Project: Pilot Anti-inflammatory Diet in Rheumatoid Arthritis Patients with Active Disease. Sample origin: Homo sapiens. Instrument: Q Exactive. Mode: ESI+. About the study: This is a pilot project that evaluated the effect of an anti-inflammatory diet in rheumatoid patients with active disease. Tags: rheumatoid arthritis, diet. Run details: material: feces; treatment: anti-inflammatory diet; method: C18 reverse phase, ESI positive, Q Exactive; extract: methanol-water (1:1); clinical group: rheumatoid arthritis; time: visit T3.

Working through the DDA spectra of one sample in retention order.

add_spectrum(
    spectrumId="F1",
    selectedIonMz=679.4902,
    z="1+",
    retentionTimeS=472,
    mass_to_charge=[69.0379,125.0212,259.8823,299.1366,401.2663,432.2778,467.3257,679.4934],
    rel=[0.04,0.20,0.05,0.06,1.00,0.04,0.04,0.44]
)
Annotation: Unknown.

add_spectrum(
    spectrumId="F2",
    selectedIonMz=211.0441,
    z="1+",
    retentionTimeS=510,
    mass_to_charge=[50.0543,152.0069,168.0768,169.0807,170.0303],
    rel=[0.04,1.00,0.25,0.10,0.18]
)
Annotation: Unknown.
